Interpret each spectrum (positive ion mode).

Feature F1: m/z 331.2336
60.045 (15, C2H6NO+), 70.065 (44, C4H8N+), 72.081 (100, C4H10N+), 74.060 (18, C3H8NO+), 84.045 (27, C4H6NO+), 84.081 (93, C5H10N+), 86.097 (85, C5H12N+), 87.055 (16, C3H7N2O+), 102.055 (17, C4H8NO2+), 110.071 (12, C5H8N3+), 116.071 (11, C5H10NO2+), 129.102 (82, C6H13N2O+), 130.050 (11, C5H8NO3+), 130.086 (59, C6H12NO2+), 133.061 (22, C4H9N2O3+), 136.076 (10, C8H10NO+), 141.066 (17, C6H9N2O2+), 145.061 (11, C5H9N2O3+), 147.077 (12, C5H11N2O3+), 147.113 (73, C6H15N2O2+), 148.060 (10, C5H10NO4+), 159.077 (34, C6H11N2O3+), 159.092 (18, C10H11N2+), 159.113 (30, C7H15N2O2+), 170.061 (12, C11H8NO+), 171.113 (9, C8H15N2O2+), 173.129 (40, C8H17N2O2+), 183.113 (11, C9H15N2O2+), 185.092 (11, C8H13N2O3+), 186.124 (9, C8H16N3O2+), 187.072 (11, C7H11N2O4+), 187.108 (11, C8H15N2O3+), 201.123 (15, C9H17N2O3+), 202.083 (10, C7H12N3O4+), 216.099 (12, C8H14N3O4+), 315.167 (11)
ID: Ion C15H31N4O4+, likely [M+H]+ of C15H30N4O4; structure open. tR 0.4 min.

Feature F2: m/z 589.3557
60.045 (6, C2H6NO+), 60.081 (5, C3H10N+), 70.065 (36, C4H8N+), 72.081 (52, C4H10N+), 74.060 (6, C3H8NO+), 84.045 (15, C4H6NO+), 84.081 (97, C5H10N+), 85.065 (16, C5H9O+), 86.097 (33, C5H12N+), 87.055 (16, C3H7N2O+), 101.071 (6, C4H9N2O+), 102.091 (17, C5H12NO+), 114.092 (12, C6H12NO+), 116.070 (5, C5H10NO2+), 127.087 (4, C6H11N2O+), 129.102 (51, C6H13N2O+), 130.086 (12, C6H12NO2+), 141.103 (5, C7H13N2O+), 147.113 (11, C6H15N2O2+), 155.081 (10, C7H11N2O2+), 159.077 (5, C6H11N2O3+), 159.113 (94, C7H15N2O2+), 173.092 (6, C7H13N2O3+), 181.098 (5, C9H13N2O2+), 186.123 (6, C8H16N3O2+), 187.108 (33, C8H15N2O3+), 199.108 (5, C9H15N2O3+), 212.104 (4), 217.118 (5, C9H17N2O4+), 227.104 (6), 245.112 (4), 344.182 (11, C15H26N3O6+), 375.262 (6), 455.223 (4), 490.289 (12), 589.359 (100, C26H49N6O9+ precursor)
ID: The ion is C26H49N6O9+. Another ion of the same compound would help confirm this. tR 0.5 min.

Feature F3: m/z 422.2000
60.045 (7, C2H6NO+), 70.065 (59, C4H8N+), 72.081 (28, C4H10N+), 74.060 (7, C3H8NO+), 83.061 (23, C4H7N2+), 84.044 (30, C4H6NO+), 84.081 (48, C5H10N+), 86.096 (55, C5H12N+), 101.071 (7, C4H9N2O+), 102.055 (20, C4H8NO2+), 110.071 (69, C5H8N3+), 115.087 (13, C5H11N2O+), 116.070 (5, C5H10NO2+), 120.081 (65, C8H10N+), 129.102 (51, C6H13N2O+), 130.050 (27, C5H8NO3+), 130.087 (8, C6H12NO2+), 136.076 (30, C8H10NO+), 147.077 (25, C5H11N2O3+), 147.113 (13, C6H15N2O2+), 155.093 (8, C6H11N4O+), 156.077 (6, C6H10N3O2+), 167.081 (5, C8H11N2O2+), 175.119 (17, C6H15N4O2+), 182.082 (15, C9H12NO3+), 187.145 (7, C9H19N2O2+), 208.106 (7, C8H15N3NaO2+), 212.103 (20, C9H14N3O3+), 240.098 (5, C10H14N3O4+), 249.123 (5, C13H17N2O3+), 254.111 (17, C9H17N3NaO4+), 258.108 (5, C10H16N3O5+), 266.124 (6, C11H16N5O3+), 305.135 (6), 351.164 (46, C14H24N4NaO5+ (C3H5NO lost)), 422.200 (100, C17H29N5NaO6+ precursor)
ID: The ion is C17H29N5NaO6+. Another ion of the same compound would help confirm this. tR 0.5 min.

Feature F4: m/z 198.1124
68.050 (7, C4H6N+), 69.034 (6, C4H5O+), 70.066 (13, C4H8N+), 72.081 (6, C4H10N+), 84.044 (7, C4H6NO+), 86.060 (100, C4H8NO+), 86.097 (50, C5H12N+), 93.070 (6, C7H9+), 96.045 (27, C5H6NO+), 112.076 (10, C6H10NO+ (C4H6O2 lost)), 114.055 (96, C5H8NO2+ (C5H8O lost)), 142.050 (66, C6H8NO3+ (C4H8 lost)), 151.139 (6), 152.107 (85, C9H14NO+ (CH2O2 lost)), 170.118 (31, C9H16NO2+ (CO lost)), 172.906 (8), 174.986 (14), 198.113 (27, C10H16NO3+ precursor)
ID: The ion is C10H16NO3+. tR 1.0 min.

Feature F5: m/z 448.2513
56.050 (4), 70.066 (69, C4H8N+), 72.081 (42, C4H10N+), 81.070 (5, C6H9+), 84.045 (15, C4H6NO+), 84.081 (23, C5H10N+), 86.097 (100, C5H12N+), 88.039 (4), 89.060 (27), 91.930 (4), 110.071 (19), 120.081 (30, C8H10N+), 121.101 (3), 122.096 (4), 126.022 (18, C2H8NO3S+), 129.102 (19), 133.086 (7), 135.118 (4), 143.118 (6), 145.101 (6, C11H13+), 147.117 (5, C11H15+), 159.117 (17, C12H15+), 161.133 (7, C12H17+), 173.132 (7, C13H17+), 175.148 (6, C13H19+), 185.133 (5, C14H17+), 199.148 (5, C15H19+), 213.127 (5, C15H17O+), 213.165 (8, C16H21+), 215.142 (4), 222.087 (4), 279.211 (8, C21H27+), 281.196 (5), 281.225 (31), 323.238 (23, C23H31O+), 448.254 (20, C25H38NO4S+ precursor)
ID: The ion is C25H38NO4S+. Another ion of the same compound would help confirm this. tR 3.4 min.

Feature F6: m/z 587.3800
53.905 (4), 56.050 (6, C3H6N+), 70.065 (58, C4H8N+), 72.081 (38, C4H10N+), 84.045 (22, C4H6NO+), 84.081 (35, C5H10N+), 86.097 (100, C5H12N+), 87.100 (6), 102.056 (6, C4H8NO2+), 110.071 (12, C5H8N3+), 120.081 (8, C8H10N+), 129.103 (26, C6H13N2O+), 136.077 (6, C8H10NO+), 159.092 (10, C10H11N2+), 179.091 (7, C7H15O5+), 184.084 (6), 201.874 (6), 449.922 (6), 587.381 (10, C32H51N4O6+ precursor)
ID: The ion is C32H51N4O6+. Another ion of the same compound would help confirm this. tR 4.0 min.

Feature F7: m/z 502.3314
55.921 (4), 75.087 (4), 81.070 (7, C6H9+), 85.066 (5), 93.026 (5), 105.070 (7, C8H9+), 107.086 (7, C8H11+), 107.991 (5), 120.081 (88, C8H10N+), 159.117 (7, C12H15+), 166.086 (100, C9H12NO2+), 199.148 (7, C15H19+), 209.133 (27, C16H17+), 213.165 (9, C16H21+), 227.143 (9, C16H19O+), 241.160 (8), 307.816 (6), 319.243 (27, C24H31+), 337.255 (50), 365.773 (5), 502.334 (21, C33H44NO3+ precursor)
ID: The ion is C33H44NO3+. May be an in-source fragment. tR 5.3 min.

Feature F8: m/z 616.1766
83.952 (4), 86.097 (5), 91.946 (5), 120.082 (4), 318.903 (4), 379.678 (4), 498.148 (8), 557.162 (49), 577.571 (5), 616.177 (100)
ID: Unassigned. tR 5.9 min.

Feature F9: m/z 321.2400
59.085 (5, C4H11+), 81.070 (7, C6H9+), 95.086 (10, C7H11+), 95.895 (6), 151.112 (11, C10H15O+), 179.143 (34, C12H19O+), 303.233 (7), 321.242 (100, C18H34NaO3+ precursor)
ID: The ion is C18H34NaO3+. Another ion of the same compound would help confirm this. tR 6.5 min.

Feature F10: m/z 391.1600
55.055 (9, C4H7+), 67.055 (48, C5H7+), 69.070 (10, C5H9+), 79.054 (74, C6H7+), 81.070 (58, C6H9+), 91.054 (66, C7H7+), 93.070 (100, C7H9+), 95.086 (42, C7H11+), 105.070 (61, C8H9+), 107.085 (37, C8H11+), 109.101 (10, C8H13+), 113.060 (7, C6H9O2+), 117.070 (57, C9H9+), 119.086 (55, C9H11+), 121.101 (13, C9H13+), 129.070 (42, C10H9+), 131.086 (57, C10H11+), 133.101 (36, C10H13+), 135.081 (11, C9H11O+), 135.117 (9, C10H15+), 141.070 (9, C11H9+), 143.086 (38, C11H11+), 145.101 (33, C11H13+), 147.117 (10, C11H15+), 149.024 (9, C8H5O3+), 155.086 (20, C12H11+), 157.102 (32, C12H13+), 159.118 (27, C12H15+), 169.101 (12, C13H13+), 171.117 (20, C13H15+), 173.133 (12, C13H17+), 183.117 (9, C14H15+), 194.999 (7), 197.133 (7, C15H17+), 389.149 (8), 391.162 (70, C17H27O10+ precursor)
ID: Ion C17H27O10+; neutral C17H26O10, RDBE 5; structure open. tR 7.8 min.

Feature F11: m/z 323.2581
63.995 (2), 67.055 (2, C5H7+), 69.070 (7, C5H9+), 72.058 (1), 79.055 (2, C6H7+), 81.070 (11, C6H9+), 83.086 (3, C6H11+), 93.070 (7, C7H9+), 95.086 (12, C7H11+), 97.101 (3, C7H13+), 102.043 (2), 107.086 (12, C8H11+), 109.101 (7, C8H13+), 119.085 (4, C9H11+), 121.102 (9, C9H13+), 123.081 (3, C8H11O+), 123.117 (2, C9H15+), 135.117 (9, C10H15+), 138.014 (2), 139.112 (3, C9H15O+), 149.132 (7, C11H17+), 151.112 (4, C10H15O+), 163.149 (2, C12H19+), 179.143 (10, C12H19O+), 184.903 (2), 277.253 (2), 305.248 (20, C20H33O2+ (H2O lost)), 323.258 (100, C20H35O3+ precursor)
ID: Level 3: related to FA 18:4 ethyl ester, with +H2O (+18.0106 Da). Ion formula C20H35O3+. Treat the relationship as a lead only. tR 8.0 min.

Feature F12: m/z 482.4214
60.081 (7, C3H10N+), 62.028 (5), 62.060 (7, C2H8NO+), 65.081 (6), 85.029 (100, C4H5O2+), 104.107 (8, C5H14NO+), 179.142 (7, C12H19O+), 220.193 (7), 341.306 (38, C21H41O3+), 377.888 (8), 482.422 (40, C29H56NO4+ precursor)
ID: The ion is C29H56NO4+. tR 8.0 min.

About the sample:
Organism: Mus musculus
Mass spectrometer: Q Exactive
Extract: methanol-water (1:1)
Method: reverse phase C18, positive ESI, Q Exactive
Dataset: ABX 3D Mouse Plates 1-16
